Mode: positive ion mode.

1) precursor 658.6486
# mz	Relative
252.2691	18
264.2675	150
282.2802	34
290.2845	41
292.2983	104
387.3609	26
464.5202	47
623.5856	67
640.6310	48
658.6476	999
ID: Ion formula C44H84NO2+; adduct and structure open. Retention time: 9.0 min.
Peak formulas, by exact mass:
  252.2691: C17H34N+
  264.2675: C18H34N+
  282.2802: C18H36NO+
  290.2845: C20H36N+
  292.2983: C20H38N+
  387.3609: C27H47O+
  464.5202: C32H66N+
  658.6476: C44H84NO2+ precursor

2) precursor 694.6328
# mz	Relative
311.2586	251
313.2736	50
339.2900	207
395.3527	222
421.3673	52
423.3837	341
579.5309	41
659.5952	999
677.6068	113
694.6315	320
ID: DG 40:2, C43H80O5, [M+NH4]+; diacylglycerol by its class-specific fragments. Retention time: 9.0 min.
Peak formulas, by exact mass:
  311.2586: C19H35O3+
  313.2736: C19H37O3+
  339.2900: C21H39O3+
  395.3527: C25H47O3+
  421.3673: C27H49O3+
  423.3837: C27H51O3+
  659.5952: C43H79O4+
  677.6068: C43H81O5+
  694.6315: C43H84NO5+ precursor

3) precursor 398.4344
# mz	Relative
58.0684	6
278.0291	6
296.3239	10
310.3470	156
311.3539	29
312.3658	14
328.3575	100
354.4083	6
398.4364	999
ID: Ion formula C26H56NO+; adduct and structure open. Retention time: 9.1 min.
Peak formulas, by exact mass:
  310.3470: C21H44N+
  328.3575: C21H46NO+
  398.4364: C26H56NO+ precursor

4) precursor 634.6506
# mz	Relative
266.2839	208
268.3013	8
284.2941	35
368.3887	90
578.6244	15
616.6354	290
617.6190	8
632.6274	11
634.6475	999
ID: Ion formula C42H84NO2+; adduct and structure open. Retention time: 9.1 min.
Chance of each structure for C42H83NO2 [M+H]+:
  N-[(E,2S,3R)-3-hydroxyoctadec-4-en-2-yl]tetracosanamide, CCCCCCCCCCCCCC=CC(O)C(C)NC(=O)CCCCCCCCCCCCCCCCCCCCCCC 0.30
  something else 0.70
Peak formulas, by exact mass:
  266.2839: C18H36N+
  284.2941: C18H38NO+
  368.3887: C24H50NO+
  578.6244: C39H80NO+
  616.6354: C42H82NO+
  634.6475: C42H84NO2+ precursor

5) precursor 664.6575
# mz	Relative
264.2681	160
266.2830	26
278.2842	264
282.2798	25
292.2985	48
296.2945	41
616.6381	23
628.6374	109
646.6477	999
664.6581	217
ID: Ion formula C43H86NO3+; adduct and structure open. Class: Sphingolipids. Retention time: 9.1 min.
Peak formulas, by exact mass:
  264.2681: C18H34N+
  278.2842: C19H36N+
  292.2985: C20H38N+
  296.2945: C19H38NO+
  628.6374: C43H82NO+
  646.6477: C43H84NO2+
  664.6581: C43H86NO3+ precursor

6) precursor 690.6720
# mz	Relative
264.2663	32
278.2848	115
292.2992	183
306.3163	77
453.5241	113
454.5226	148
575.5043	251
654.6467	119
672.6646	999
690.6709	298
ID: Likely formula C45H87NO3 ([M+H]+, ion C45H88NO3+). Class: Sphingolipids. Retention time: 9.1 min.
Peak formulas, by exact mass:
  278.2848: C19H36N+
  292.2992: C20H38N+
  306.3163: C21H40N+
  672.6646: C45H86NO2+
  690.6709: C45H88NO3+ precursor

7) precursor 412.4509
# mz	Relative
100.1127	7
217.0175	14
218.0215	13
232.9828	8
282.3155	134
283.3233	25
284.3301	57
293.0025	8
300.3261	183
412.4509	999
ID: Likely formula C27H58NO ([M]+, ion C27H58NO+). Retention time: 9.2 min.
Peak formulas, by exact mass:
  282.3155: C19H40N+
  284.3301: C19H42N+
  300.3261: C19H42NO+
  412.4509: C27H58NO+ precursor

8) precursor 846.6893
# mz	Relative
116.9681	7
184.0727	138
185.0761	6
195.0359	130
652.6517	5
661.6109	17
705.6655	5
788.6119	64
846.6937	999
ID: Fragments are those of a phosphatidylcholine. Mass fits PC 40:0, C48H96NO8P, as [M+H]+. Retention time: 9.2 min.
Peak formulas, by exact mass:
  184.0727: C5H15NO4P+
  661.6109: C43H81O4+
  788.6119: C44H87NO8P+
  846.6937: C48H97NO8P+ precursor

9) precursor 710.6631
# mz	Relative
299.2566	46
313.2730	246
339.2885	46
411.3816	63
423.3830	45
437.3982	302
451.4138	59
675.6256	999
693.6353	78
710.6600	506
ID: Head-group and chain ions give diacylglycerol: DG 16:0_25:1, C44H84O5, [M+NH4]+. Retention time: 9.4 min.
Peak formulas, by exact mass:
  299.2566: C18H35O3+
  313.2730: C19H37O3+
  339.2885: C21H39O3+
  411.3816: C26H51O3+
  423.3830: C27H51O3+
  437.3982: C28H53O3+
  451.4138: C29H55O3+
  675.6256: C44H83O4+
  693.6353: C44H85O5+
  710.6600: C44H88NO5+ precursor

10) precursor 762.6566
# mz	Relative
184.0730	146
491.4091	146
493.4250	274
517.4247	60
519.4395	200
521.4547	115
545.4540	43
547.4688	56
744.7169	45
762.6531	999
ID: triacylglycerol; TG 44:3; C47H84O6; [M+NH4]+. Retention time: 9.5 min.
Peak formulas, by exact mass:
  491.4091: C31H55O4+
  493.4250: C31H57O4+
  517.4247: C33H57O4+
  519.4395: C33H59O4+
  521.4547: C33H61O4+
  545.4540: C35H61O4+
  547.4688: C35H63O4+
  762.6531: C47H88NO6+ precursor

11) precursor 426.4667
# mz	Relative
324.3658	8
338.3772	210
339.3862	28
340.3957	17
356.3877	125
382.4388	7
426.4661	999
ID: Ion formula C28H60NO+; adduct and structure open. Class: Organonitrogen compounds. Retention time: 9.5 min.
Peak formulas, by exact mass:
  338.3772: C23H48N+
  340.3957: C23H50N+
  356.3877: C23H50NO+
  426.4661: C28H60NO+ precursor

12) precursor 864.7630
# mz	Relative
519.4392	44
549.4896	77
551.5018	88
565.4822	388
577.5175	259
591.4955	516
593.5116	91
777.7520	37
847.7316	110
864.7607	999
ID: Ion formula C53H102NO7+; adduct and structure open. Retention time: 9.5 min.
Peak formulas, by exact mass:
  519.4392: C33H59O4+
  549.4896: C35H65O4+
  551.5018: C35H67O4+
  565.4822: C35H65O5+
  577.5175: C37H69O4+
  591.4955: C37H67O5+
  593.5116: C37H69O5+
  864.7607: C53H102NO7+ precursor

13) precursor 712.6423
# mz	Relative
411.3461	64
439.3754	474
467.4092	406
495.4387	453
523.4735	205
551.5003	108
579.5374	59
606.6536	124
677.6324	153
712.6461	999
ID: Ion formula C43H86NO6+; adduct and structure open. Class: Glycerolipids. Retention time: 9.5 min.
Peak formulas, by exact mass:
  411.3461: C25H47O4+
  439.3754: C27H51O4+
  467.4092: C29H55O4+
  495.4387: C31H59O4+
  523.4735: C33H63O4+
  551.5003: C35H67O4+
  579.5374: C37H71O4+
  606.6536: C41H84NO+
  712.6461: C43H86NO6+ precursor

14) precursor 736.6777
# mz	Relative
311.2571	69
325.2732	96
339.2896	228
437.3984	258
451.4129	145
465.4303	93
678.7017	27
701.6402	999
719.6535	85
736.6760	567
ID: diacylglycerol; DG 43:2; C46H86O5; [M+NH4]+. Retention time: 9.5 min.
Peak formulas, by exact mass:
  311.2571: C19H35O3+
  325.2732: C20H37O3+
  339.2896: C21H39O3+
  437.3984: C28H53O3+
  451.4129: C29H55O3+
  465.4303: C30H57O3+
  701.6402: C46H85O4+
  719.6535: C46H87O5+
  736.6760: C46H90NO5+ precursor

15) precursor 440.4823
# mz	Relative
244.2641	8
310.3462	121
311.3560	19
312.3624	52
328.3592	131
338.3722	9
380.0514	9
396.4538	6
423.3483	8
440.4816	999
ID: Ion formula C29H62NO+; adduct and structure open. Retention time: 9.7 min.
Peak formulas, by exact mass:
  244.2641: C15H34NO+
  310.3462: C21H44N+
  312.3624: C21H46N+
  328.3592: C21H46NO+
  440.4816: C29H62NO+ precursor

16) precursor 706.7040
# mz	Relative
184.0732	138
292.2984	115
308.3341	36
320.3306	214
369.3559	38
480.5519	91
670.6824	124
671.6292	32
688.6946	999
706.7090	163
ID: Likely formula C46H91NO3 ([M+H]+, ion C46H92NO3+). Retention time: 9.7 min.
Peak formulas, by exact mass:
  292.2984: C20H38N+
  320.3306: C22H42N+
  480.5519: C33H70N+
  670.6824: C46H88NO+
  688.6946: C46H90NO2+
  706.7090: C46H92NO3+ precursor

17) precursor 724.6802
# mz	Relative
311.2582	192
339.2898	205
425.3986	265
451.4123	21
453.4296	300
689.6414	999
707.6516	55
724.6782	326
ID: DG 42:1, C45H86O5, [M+NH4]+; diacylglycerol by its class-specific fragments. Retention time: 9.7 min.
Peak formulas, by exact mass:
  311.2582: C19H35O3+
  339.2898: C21H39O3+
  425.3986: C27H53O3+
  453.4296: C29H57O3+
  689.6414: C45H85O4+
  707.6516: C45H87O5+
  724.6782: C45H90NO5+ precursor

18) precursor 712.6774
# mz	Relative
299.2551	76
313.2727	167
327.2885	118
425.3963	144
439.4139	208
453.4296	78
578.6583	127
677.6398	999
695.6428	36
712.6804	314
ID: [M+NH4]+ of DG 41:0, C44H86O5 (rule-based lipid annotation). Retention time: 9.8 min.
Peak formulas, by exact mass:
  313.2727: C19H37O3+
  327.2885: C20H39O3+
  425.3963: C27H53O3+
  439.4139: C28H55O3+
  453.4296: C29H57O3+
  578.6583: C40H84N+
  712.6804: C44H90NO5+ precursor

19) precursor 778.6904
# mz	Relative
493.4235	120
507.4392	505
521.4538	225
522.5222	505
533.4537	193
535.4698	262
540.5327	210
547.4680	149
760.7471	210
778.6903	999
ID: Ion formula C48H92NO6+; adduct and structure open. Class: Glycerolipids. Retention time: 9.8 min.
Peak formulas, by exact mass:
  493.4235: C31H57O4+
  507.4392: C32H59O4+
  521.4538: C33H61O4+
  522.5222: C34H68NO2+
  533.4537: C34H61O4+
  535.4698: C34H63O4+
  540.5327: C34H70NO3+
  778.6903: C48H92NO6+ precursor

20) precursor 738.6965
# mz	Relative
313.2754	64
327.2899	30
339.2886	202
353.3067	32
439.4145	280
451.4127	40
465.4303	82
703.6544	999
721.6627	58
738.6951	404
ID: diacylglycerol; DG 18:1_25:0; C46H88O5; [M+NH4]+. Retention time: 9.8 min.
Peak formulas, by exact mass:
  313.2754: C19H37O3+
  339.2886: C21H39O3+
  439.4145: C28H55O3+
  465.4303: C30H57O3+
  738.6951: C46H92NO5+ precursor

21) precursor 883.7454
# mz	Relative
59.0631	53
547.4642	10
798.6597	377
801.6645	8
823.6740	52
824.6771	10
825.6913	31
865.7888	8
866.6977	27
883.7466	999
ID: Ion formula C55H99N2O6+; adduct and structure open. Another ion of the same compound would help confirm this. Retention time: 9.9 min.
Peak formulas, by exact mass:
  798.6597: C50H88NO6+
  823.6740: C52H89NO6+•
  825.6913: C53H93O6+
  883.7466: C55H99N2O6+ precursor

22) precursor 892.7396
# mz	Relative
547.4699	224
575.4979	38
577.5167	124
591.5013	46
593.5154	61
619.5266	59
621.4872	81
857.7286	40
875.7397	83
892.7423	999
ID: Ion formula C57H98NO6+; adduct and structure open. Retention time: 9.9 min.
Peak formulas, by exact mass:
  547.4699: C35H63O4+
  577.5167: C37H69O4+
  593.5154: C37H69O5+
  619.5266: C39H71O5+
  621.4872: C41H65O4+
  857.7286: C57H95NO4+•
  875.7397: C57H97NO5+•
  892.7423: C57H98NO6+ precursor

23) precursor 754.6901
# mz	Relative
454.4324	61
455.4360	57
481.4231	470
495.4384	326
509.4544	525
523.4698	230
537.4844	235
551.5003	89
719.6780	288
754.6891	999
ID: Ion formula C46H92NO6+; adduct and structure open. Retention time: 10.0 min.
Peak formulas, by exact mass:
  481.4231: C30H57O4+
  495.4384: C31H59O4+
  509.4544: C32H61O4+
  523.4698: C33H63O4+
  537.4844: C34H65O4+
  551.5003: C35H67O4+
  754.6891: C46H92NO6+ precursor

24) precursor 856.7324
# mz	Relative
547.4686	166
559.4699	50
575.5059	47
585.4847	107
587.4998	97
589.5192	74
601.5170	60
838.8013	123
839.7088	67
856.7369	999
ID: Ion formula C54H98NO6+; adduct and structure open. Retention time: 10.0 min.
Peak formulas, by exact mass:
  547.4686: C35H63O4+
  559.4699: C36H63O4+
  575.5059: C37H67O4+
  585.4847: C38H65O4+
  587.4998: C38H67O4+
  589.5192: C38H69O4+
  601.5170: C39H69O4+
  839.7088: C54H95O6+
  856.7369: C54H98NO6+ precursor

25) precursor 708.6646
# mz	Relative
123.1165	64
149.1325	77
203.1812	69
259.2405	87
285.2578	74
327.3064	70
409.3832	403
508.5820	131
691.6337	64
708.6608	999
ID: Ion formula C48H86NO2+; adduct and structure open. Retention time: 10.2 min.
Peak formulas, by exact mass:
  123.1165: C9H15+
  149.1325: C11H17+
  259.2405: C19H31+
  285.2578: C21H33+
  327.3064: C24H39+
  409.3832: C30H49+
  508.5820: C35H74N+
  708.6608: C48H86NO2+ precursor

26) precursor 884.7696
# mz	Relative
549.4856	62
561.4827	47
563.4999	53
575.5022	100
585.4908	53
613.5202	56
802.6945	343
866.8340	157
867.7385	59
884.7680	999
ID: Ion formula C56H102NO6+; adduct and structure open. Retention time: 10.3 min.
Peak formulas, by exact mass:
  549.4856: C35H65O4+
  563.4999: C36H67O4+
  575.5022: C37H67O4+
  585.4908: C38H65O4+
  613.5202: C40H69O4+
  802.6945: C50H92NO6+
  867.7385: C56H99O6+
  884.7680: C56H102NO6+ precursor

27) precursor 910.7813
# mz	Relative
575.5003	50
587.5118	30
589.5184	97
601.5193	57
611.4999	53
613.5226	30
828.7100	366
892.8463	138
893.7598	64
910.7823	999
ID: Ion formula C58H104NO6+; adduct and structure open. Retention time: 10.3 min.
Peak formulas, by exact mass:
  575.5003: C37H67O4+
  589.5184: C38H69O4+
  601.5193: C39H69O4+
  611.4999: C40H67O4+
  613.5226: C40H69O4+
  828.7100: C52H94NO6+
  893.7598: C58H101O6+
  910.7823: C58H104NO6+ precursor

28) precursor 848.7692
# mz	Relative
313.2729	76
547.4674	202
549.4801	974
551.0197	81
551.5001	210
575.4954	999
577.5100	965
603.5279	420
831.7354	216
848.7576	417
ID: Ion formula C53H102NO6+; adduct and structure open. Class: Glycerolipids. Retention time: 10.4 min.
Peak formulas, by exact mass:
  313.2729: C19H37O3+
  551.5001: C35H67O4+
  575.4954: C36H65NO4+•
  577.5100: C36H67NO4+•

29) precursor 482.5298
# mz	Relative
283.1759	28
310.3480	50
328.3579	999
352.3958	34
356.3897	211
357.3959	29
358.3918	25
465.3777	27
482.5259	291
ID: Ion formula C32H68NO+; adduct and structure open. Retention time: 10.5 min.
Peak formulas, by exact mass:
  310.3480: C21H44N+
  328.3579: C21H46NO+
  356.3897: C23H50NO+
  482.5259: C32H68NO+ precursor

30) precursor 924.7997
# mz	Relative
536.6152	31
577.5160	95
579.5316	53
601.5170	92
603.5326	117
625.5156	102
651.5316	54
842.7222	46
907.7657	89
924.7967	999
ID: Ion formula C59H106NO6+; adduct and structure open. Class: Glycerolipids. Retention time: 10.5 min.
Peak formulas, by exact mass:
  536.6152: C37H78N+
  577.5160: C37H69O4+
  579.5316: C37H71O4+
  601.5170: C39H69O4+
  603.5326: C39H71O4+
  625.5156: C41H69O4+
  651.5316: C43H71O4+
  842.7222: C53H96NO6+
  924.7967: C59H106NO6+ precursor

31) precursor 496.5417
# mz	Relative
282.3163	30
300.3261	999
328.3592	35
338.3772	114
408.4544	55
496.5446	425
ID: Ion formula C33H70NO+; adduct and structure open. Retention time: 10.5 min.
Peak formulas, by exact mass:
  300.3261: C19H42NO+
  338.3772: C23H48N+
  408.4544: C28H58N+
  496.5446: C33H70NO+ precursor

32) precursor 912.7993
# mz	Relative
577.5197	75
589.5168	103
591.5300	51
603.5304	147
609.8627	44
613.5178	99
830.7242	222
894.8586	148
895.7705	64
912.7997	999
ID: Ion formula C58H106NO6+; adduct and structure open. Retention time: 10.5 min.
Peak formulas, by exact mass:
  577.5197: C37H69O4+
  589.5168: C38H69O4+
  613.5178: C40H69O4+
  830.7242: C52H96NO6+
  895.7705: C58H103O6+
  912.7997: C58H106NO6+ precursor

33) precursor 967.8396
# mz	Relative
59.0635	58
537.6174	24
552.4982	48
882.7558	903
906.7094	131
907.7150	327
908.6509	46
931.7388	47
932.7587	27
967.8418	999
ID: Ion formula C61H111N2O6+; adduct and structure open. Another ion of the same compound would help confirm this. Retention time: 10.6 min.
Peak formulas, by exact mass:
  552.4982: C34H66NO4+
  882.7558: C56H100NO6+
  967.8418: C61H111N2O6+ precursor

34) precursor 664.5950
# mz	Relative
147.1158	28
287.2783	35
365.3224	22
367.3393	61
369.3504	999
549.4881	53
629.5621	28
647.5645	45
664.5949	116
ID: Likely formula C45H74O2 ([M+NH4]+, ion C45H78NO2+). Class: Steroids and steroid derivatives. Retention time: 10.6 min.
Peak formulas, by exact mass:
  369.3504: C27H45+

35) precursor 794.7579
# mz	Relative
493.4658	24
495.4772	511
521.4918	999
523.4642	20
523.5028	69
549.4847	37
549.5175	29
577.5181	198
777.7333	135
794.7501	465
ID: Likely formula C50H96O5 ([M+NH4]+, ion C50H100NO5+). Retention time: 10.6 min.
Peak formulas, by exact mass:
  495.4772: C32H63O3+
  521.4918: C34H65O3+
  777.7333: C50H97O5+

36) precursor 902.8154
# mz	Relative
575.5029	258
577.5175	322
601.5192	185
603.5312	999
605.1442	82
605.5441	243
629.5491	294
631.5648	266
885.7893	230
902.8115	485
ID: Lipid: TG 54:3 (C57H104O6, [M+NH4]+). Retention time: 10.7 min.
Peak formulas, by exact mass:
  575.5029: C37H67O4+
  577.5175: C37H69O4+
  601.5192: C39H69O4+
  603.5312: C39H71O4+
  629.5491: C41H73O4+
  631.5648: C41H75O4+
  885.7893: C57H105O6+
  902.8115: C57H108NO6+ precursor

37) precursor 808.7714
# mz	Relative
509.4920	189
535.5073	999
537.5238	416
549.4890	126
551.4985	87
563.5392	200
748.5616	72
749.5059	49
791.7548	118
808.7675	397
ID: Likely formula C51H98O5 ([M+NH4]+, ion C51H102NO5+). Retention time: 10.8 min.
Peak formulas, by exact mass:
  509.4920: C33H65O3+
  535.5073: C35H67O3+
  537.5238: C35H69O3+
  563.5392: C37H71O3+
  791.7548: C51H99O5+
  808.7675: C51H102NO5+ precursor

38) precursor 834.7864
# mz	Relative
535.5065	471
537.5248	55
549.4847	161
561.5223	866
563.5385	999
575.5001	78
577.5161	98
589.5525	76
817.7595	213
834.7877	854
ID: Likely formula C53H100O5 ([M+NH4]+, ion C53H104NO5+). Retention time: 10.8 min.
Peak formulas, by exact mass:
  535.5065: C35H67O3+
  537.5248: C35H69O3+
  549.4847: C35H65O4+
  561.5223: C37H69O3+
  563.5385: C37H71O3+
  577.5161: C37H69O4+
  589.5525: C39H73O3+
  817.7595: C53H101O5+
  834.7877: C53H104NO5+ precursor

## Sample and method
Source: Homo sapiens
Method: positive mode QTOF
Material: cultured liver cells
Strain: HepG2
Data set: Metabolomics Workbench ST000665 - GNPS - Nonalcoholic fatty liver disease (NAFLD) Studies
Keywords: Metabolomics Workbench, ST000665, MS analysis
